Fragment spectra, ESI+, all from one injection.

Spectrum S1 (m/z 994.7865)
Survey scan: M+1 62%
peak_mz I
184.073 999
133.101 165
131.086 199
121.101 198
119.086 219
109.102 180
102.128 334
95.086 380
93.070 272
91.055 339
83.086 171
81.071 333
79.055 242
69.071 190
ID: The ion is best explained as C65H104NO6+. Retention 27.0 min. CE 30.
Peak formulas, by exact mass: 69.071: C5H9+; 79.055: C6H7+; 81.071: C6H9+; 83.086: C6H11+; 91.055: C7H7+; 93.070: C7H9+; 95.086: C7H11+; 102.128: C6H16N+; 109.102: C8H13+; 119.086: C9H11+; 121.101: C9H13+; 131.086: C10H11+; 133.101: C10H13+; 184.073: C9H12O4+•

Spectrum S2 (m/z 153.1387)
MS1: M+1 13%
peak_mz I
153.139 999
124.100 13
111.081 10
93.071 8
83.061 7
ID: The ion is C9H17N2+. (p = 0.96). Retention 27.6 min. CE 30.
Peak formulas, by exact mass: 83.061: C4H7N2+ (C5H10 lost); 93.071: C7H9+ (C2H8N2 lost); 153.139: C9H17N2+ (precursor)

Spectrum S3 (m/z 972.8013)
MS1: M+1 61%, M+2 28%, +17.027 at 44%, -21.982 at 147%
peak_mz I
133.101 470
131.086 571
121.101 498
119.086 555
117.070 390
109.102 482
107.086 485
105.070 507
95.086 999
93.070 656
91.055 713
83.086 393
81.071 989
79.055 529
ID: Ion formula probably C63H106NO6+. Retention 27.5 min. CE 30.
Peak formulas, by exact mass: 79.055: C6H7+; 81.071: C6H9+; 83.086: C6H11+; 91.055: C7H7+; 93.070: C7H9+; 95.086: C7H11+; 105.070: C8H9+; 107.086: C8H11+; 109.102: C8H13+; 117.070: C9H9+; 119.086: C9H11+; 121.101: C9H13+; 131.086: C10H11+; 133.101: C10H13+

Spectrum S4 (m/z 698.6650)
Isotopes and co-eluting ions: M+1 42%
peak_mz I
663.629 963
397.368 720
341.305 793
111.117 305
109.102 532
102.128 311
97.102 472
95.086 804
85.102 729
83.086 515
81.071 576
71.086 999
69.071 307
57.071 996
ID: The ion is C43H88NO5+. (p = 1.00). Retention 27.5 min. CE 30.
Peak formulas, by exact mass: 57.071: C4H9+; 69.071: C5H9+; 71.086: C5H11+; 81.071: C6H9+; 83.086: C6H11+; 85.102: C6H13+; 95.086: C7H11+; 97.102: C7H13+; 109.102: C8H13+; 111.117: C8H15+; 341.305: C21H41O3+; 397.368: C25H49O3+; 663.629: C43H83O4+ (H2O + NH3 lost)

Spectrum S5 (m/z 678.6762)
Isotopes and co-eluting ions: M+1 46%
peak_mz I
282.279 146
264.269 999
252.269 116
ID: ceramide; Cer 18:1;O2/26:0; C44H87NO3; [M+H]+. Double-bond positions are not determined. Retention 27.2 min. CE 30.
Peak formulas, by exact mass: 252.269: C17H34N+; 264.269: C18H34N+; 282.279: C18H36NO+

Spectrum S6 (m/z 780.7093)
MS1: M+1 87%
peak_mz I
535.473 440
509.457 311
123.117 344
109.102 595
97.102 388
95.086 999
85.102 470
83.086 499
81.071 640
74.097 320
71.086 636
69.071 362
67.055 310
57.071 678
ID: The ion is C48H94NO6+. (p = 1.00). Retention 27.5 min. CE 30.
Peak formulas, by exact mass: 57.071: C4H9+; 67.055: C5H7+; 69.071: C5H9+; 71.086: C5H11+; 81.071: C6H9+; 83.086: C6H11+; 85.102: C6H13+; 95.086: C7H11+; 97.102: C7H13+; 109.102: C8H13+; 123.117: C9H15+; 509.457: C32H61O4+; 535.473: C34H63O4+

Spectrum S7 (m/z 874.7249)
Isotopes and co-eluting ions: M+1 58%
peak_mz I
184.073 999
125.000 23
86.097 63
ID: C50H101NO8P+; most likely C50H100NO8P as [M+H]+. No structure assigned. (p = 1.00). Retention 27.2 min. CE 30.
Peak formulas, by exact mass: 86.097: C5H12N+; 184.073: C5H15NO4P+

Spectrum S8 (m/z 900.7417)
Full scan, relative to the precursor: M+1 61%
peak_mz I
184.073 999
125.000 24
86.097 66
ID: C52H103NO8P+; most likely C52H102NO8P as [M+H]+. No structure assigned. (p = 1.00). Retention 27.0 min. CE 30.
Peak formulas, by exact mass: 86.097: C5H12N+; 184.073: C5H15NO4P+

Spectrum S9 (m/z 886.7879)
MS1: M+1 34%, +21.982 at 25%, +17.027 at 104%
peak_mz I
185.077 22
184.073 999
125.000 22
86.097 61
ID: Not annotated. Retention 27.4 min. CE 30.

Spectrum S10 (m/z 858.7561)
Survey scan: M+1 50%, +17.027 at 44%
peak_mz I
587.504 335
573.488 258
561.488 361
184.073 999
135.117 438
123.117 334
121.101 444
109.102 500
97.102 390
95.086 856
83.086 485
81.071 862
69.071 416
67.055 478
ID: Formula only (level 4): ion C54H100NO6+; adduct uncertain. Retention 27.5 min. CE 30.
Peak formulas, by exact mass: 67.055: C5H7+; 69.071: C5H9+; 81.071: C6H9+; 83.086: C6H11+; 95.086: C7H11+; 97.102: C7H13+; 109.102: C8H13+; 121.101: C9H13+; 123.117: C9H15+; 135.117: C10H15+; 184.073: C9H12O4+•; 561.488: C36H65O4+; 573.488: C37H65O4+; 587.504: C38H67O4+

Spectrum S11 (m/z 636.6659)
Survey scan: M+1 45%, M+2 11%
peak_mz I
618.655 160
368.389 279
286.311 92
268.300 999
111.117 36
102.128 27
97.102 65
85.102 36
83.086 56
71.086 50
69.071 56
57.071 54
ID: The ion is C42H86NO2+. (p = 0.99). Retention 27.0 min. CE 30.
Peak formulas, by exact mass: 57.071: C4H9+; 69.071: C5H9+; 71.086: C5H11+; 83.086: C6H11+; 97.102: C7H13+; 268.300: C18H38N+; 286.311: C18H40NO+; 368.389: C24H50NO+; 618.655: C42H84NO+ (H2O lost)

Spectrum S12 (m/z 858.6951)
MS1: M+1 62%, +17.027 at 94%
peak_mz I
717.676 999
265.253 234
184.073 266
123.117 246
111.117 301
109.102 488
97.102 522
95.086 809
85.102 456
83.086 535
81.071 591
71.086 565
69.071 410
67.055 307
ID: The ion is C49H97NO8P+. Class: Glycerophospholipids. (p = 0.97). Retention 27.2 min. CE 30.
Peak formulas, by exact mass: 67.055: C5H7+; 69.071: C5H9+; 71.086: C5H11+; 81.071: C6H9+; 83.086: C6H11+; 85.102: C6H13+; 95.086: C7H11+; 97.102: C7H13+; 109.102: C8H13+; 111.117: C8H15+; 123.117: C9H15+; 184.073: C5H15NO4P+; 265.253: C18H33O+; 717.676: C47H89O4+

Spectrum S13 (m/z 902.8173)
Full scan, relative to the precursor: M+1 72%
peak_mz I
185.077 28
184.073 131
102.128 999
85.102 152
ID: The ion is C57H108NO6+. (p = 0.94). Retention 27.2 min. CE 30.
Peak formulas, by exact mass: 85.102: C6H13+; 184.073: C9H12O4+•

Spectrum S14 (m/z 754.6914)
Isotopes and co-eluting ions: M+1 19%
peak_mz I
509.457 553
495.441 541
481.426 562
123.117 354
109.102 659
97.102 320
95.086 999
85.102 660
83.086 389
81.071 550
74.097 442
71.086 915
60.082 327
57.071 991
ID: The ion is C46H92NO6+. (p = 0.99). Retention 27.6 min. CE 30.
Peak formulas, by exact mass: 57.071: C4H9+; 71.086: C5H11+; 81.071: C6H9+; 83.086: C6H11+; 85.102: C6H13+; 95.086: C7H11+; 97.102: C7H13+; 109.102: C8H13+; 123.117: C9H15+; 481.426: C30H57O4+; 495.441: C31H59O4+; 509.457: C32H61O4+

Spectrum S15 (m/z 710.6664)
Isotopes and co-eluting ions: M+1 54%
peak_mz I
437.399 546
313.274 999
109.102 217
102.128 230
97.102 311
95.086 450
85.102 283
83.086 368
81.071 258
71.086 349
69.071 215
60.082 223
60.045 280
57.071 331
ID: The ion is C44H88NO5+. (p = 0.96). Retention 27.2 min. CE 30.
Peak formulas, by exact mass: 57.071: C4H9+; 69.071: C5H9+; 71.086: C5H11+; 81.071: C6H9+; 83.086: C6H11+; 85.102: C6H13+; 95.086: C7H11+; 97.102: C7H13+; 109.102: C8H13+; 313.274: C19H37O3+; 437.399: C28H53O3+

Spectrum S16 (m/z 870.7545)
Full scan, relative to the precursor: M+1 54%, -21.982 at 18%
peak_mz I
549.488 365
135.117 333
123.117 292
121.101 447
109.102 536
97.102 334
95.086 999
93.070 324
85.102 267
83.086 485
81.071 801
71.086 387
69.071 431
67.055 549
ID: Ion formula probably C55H100NO6+. Retention 27.6 min. CE 30.
Peak formulas, by exact mass: 67.055: C5H7+; 69.071: C5H9+; 71.086: C5H11+; 81.071: C6H9+; 83.086: C6H11+; 85.102: C6H13+; 93.070: C7H9+; 95.086: C7H11+; 97.102: C7H13+; 109.102: C8H13+; 121.101: C9H13+; 123.117: C9H15+; 135.117: C10H15+; 549.488: C35H65O4+

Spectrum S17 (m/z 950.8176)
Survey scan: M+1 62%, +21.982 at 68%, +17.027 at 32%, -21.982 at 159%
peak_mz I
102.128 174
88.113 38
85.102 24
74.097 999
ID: The ion is C61H108NO6+. (p = 0.96). Retention 27.4 min. CE 30.

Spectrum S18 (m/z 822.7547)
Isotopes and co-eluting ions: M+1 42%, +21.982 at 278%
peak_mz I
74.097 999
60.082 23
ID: The ion is C51H100NO6+. (p = 0.94). Retention 27.3 min. CE 30.

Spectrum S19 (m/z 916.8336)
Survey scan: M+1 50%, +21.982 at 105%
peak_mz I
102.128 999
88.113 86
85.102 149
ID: The ion is C58H110NO6+. (p = 0.91). Retention 27.5 min. CE 30.
Peak formulas, by exact mass: 85.102: C6H13+

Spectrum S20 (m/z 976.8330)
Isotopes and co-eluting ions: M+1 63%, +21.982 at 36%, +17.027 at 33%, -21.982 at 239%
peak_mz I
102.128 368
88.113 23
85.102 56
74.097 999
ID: The ion is C63H110NO6+. (p = 0.94). Retention 27.4 min. CE 30.
Peak formulas, by exact mass: 74.097: C4H12N+; 85.102: C6H13+; 102.128: C6H16N+

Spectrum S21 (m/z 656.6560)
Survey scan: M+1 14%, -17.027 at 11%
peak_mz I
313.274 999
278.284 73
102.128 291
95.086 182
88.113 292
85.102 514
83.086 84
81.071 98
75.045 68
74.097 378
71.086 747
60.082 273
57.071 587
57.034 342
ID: The ion is C41H86NO4+. Class: Glycerolipids. (p = 0.95). Retention 27.5 min. CE 30.
Peak formulas, by exact mass: 57.034: C3H5O+; 57.071: C4H9+; 71.086: C5H11+; 75.045: C3H7O2+; 81.071: C6H9+; 83.086: C6H11+; 85.102: C6H13+; 95.086: C7H11+; 278.284: C19H36N+; 313.274: C19H37O3+

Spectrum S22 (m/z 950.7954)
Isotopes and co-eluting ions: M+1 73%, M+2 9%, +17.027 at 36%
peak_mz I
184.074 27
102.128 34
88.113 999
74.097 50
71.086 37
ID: Unknown. Retention 27.1 min. CE 30.

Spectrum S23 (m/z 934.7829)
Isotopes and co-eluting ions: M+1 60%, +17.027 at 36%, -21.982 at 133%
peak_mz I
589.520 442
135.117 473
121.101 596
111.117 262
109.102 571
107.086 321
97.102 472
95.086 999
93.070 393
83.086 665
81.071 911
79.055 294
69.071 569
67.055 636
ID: The ion is C60H104NO6+. (p = 0.98). Retention 27.6 min. CE 30.
Peak formulas, by exact mass: 67.055: C5H7+; 69.071: C5H9+; 79.055: C6H7+; 81.071: C6H9+; 83.086: C6H11+; 93.070: C7H9+; 95.086: C7H11+; 97.102: C7H13+; 107.086: C8H11+; 109.102: C8H13+; 111.117: C8H15+; 121.101: C9H13+; 135.117: C10H15+; 589.520: C38H69O4+

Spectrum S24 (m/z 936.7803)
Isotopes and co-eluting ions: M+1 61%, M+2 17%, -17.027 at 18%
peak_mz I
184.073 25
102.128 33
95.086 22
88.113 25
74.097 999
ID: Not annotated. Retention 27.1 min. CE 30.

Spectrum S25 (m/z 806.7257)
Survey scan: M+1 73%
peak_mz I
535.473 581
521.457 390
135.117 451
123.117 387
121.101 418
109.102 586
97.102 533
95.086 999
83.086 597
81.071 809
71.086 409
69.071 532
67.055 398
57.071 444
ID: Level 3: TG 47:2 | C50H92O6 | [M+NH4]+. Retention 27.5 min. CE 30.
Peak formulas, by exact mass: 57.071: C4H9+; 67.055: C5H7+; 69.071: C5H9+; 71.086: C5H11+; 81.071: C6H9+; 83.086: C6H11+; 95.086: C7H11+; 97.102: C7H13+; 109.102: C8H13+; 121.101: C9H13+; 123.117: C9H15+; 135.117: C10H15+; 521.457: C33H61O4+; 535.473: C34H63O4+

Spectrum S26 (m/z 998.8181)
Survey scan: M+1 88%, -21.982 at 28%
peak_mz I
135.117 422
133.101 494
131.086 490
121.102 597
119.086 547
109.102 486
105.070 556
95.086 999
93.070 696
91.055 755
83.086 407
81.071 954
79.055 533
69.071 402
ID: The ion is C65H108NO6+. Class: Glycerolipids. (p = 0.99). Retention 27.6 min. CE 30.
Peak formulas, by exact mass: 69.071: C5H9+; 79.055: C6H7+; 81.071: C6H9+; 83.086: C6H11+; 91.055: C7H7+; 93.070: C7H9+; 95.086: C7H11+; 105.070: C8H9+; 109.102: C8H13+; 119.086: C9H11+; 121.102: C9H13+; 131.086: C10H11+; 133.101: C10H13+; 135.117: C10H15+

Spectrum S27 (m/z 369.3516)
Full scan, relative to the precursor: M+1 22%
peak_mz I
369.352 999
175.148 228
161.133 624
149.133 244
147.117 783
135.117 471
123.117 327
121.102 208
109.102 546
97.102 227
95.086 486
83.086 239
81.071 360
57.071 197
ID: The ion is C27H45+. (p = 1.00). Retention 27.6 min. CE 30.
Peak formulas, by exact mass: 57.071: C4H9+; 81.071: C6H9+; 83.086: C6H11+; 95.086: C7H11+; 97.102: C7H13+; 109.102: C8H13+; 121.102: C9H13+; 123.117: C9H15+; 135.117: C10H15+; 147.117: C11H15+; 149.133: C11H17+; 161.133: C12H17+; 175.148: C13H19+; 369.352: C27H45+ (precursor)

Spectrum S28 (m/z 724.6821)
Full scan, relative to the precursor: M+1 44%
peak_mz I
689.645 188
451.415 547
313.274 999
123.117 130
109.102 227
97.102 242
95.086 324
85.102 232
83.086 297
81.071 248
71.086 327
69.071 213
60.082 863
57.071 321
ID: The ion is C45H90NO5+. Class: Glycerolipids. (p = 1.00). Retention 27.4 min. CE 30.
Peak formulas, by exact mass: 57.071: C4H9+; 69.071: C5H9+; 71.086: C5H11+; 81.071: C6H9+; 83.086: C6H11+; 85.102: C6H13+; 95.086: C7H11+; 97.102: C7H13+; 109.102: C8H13+; 123.117: C9H15+; 313.274: C19H37O3+; 451.415: C29H55O3+; 689.645: C45H85O4+ (H2O + NH3 lost)

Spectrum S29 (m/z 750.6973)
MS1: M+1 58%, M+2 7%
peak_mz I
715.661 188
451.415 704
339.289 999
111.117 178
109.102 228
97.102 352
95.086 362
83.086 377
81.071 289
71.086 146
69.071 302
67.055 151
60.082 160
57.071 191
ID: The ion is C47H92NO5+. (p = 1.00). Retention 27.4 min. CE 30.
Peak formulas, by exact mass: 57.071: C4H9+; 67.055: C5H7+; 69.071: C5H9+; 71.086: C5H11+; 81.071: C6H9+; 83.086: C6H11+; 95.086: C7H11+; 97.102: C7H13+; 109.102: C8H13+; 111.117: C8H15+; 339.289: C21H39O3+; 451.415: C29H55O3+; 715.661: C47H87O4+ (H2O + NH3 lost)

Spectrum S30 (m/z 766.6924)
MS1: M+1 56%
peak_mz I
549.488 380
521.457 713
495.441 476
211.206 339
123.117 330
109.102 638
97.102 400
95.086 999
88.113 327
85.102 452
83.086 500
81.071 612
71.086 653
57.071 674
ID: The ion is C47H92NO6+. (p = 1.00). Retention 27.3 min. CE 30.
Peak formulas, by exact mass: 57.071: C4H9+; 71.086: C5H11+; 81.071: C6H9+; 83.086: C6H11+; 85.102: C6H13+; 95.086: C7H11+; 97.102: C7H13+; 109.102: C8H13+; 123.117: C9H15+; 211.206: C14H27O+; 495.441: C31H59O4+; 521.457: C33H61O4+; 549.488: C35H65O4+

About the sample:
Sample origin: Homo sapiens
MS platform: Thermo Q Exactive Orbitrap
Preparation in this study: Cells scraped, lipids extracted with methanol/MTBE/water, upper phase dried; reversed-phase C18 LC on Thermo Q Exactive Orbitrap with positive/negative polarity switching.
Material: pancreatic cancer cells
Extract: methanol/MTBE/water lipid extraction (upper MTBE phase)
Strain: MiaPaCa-2
This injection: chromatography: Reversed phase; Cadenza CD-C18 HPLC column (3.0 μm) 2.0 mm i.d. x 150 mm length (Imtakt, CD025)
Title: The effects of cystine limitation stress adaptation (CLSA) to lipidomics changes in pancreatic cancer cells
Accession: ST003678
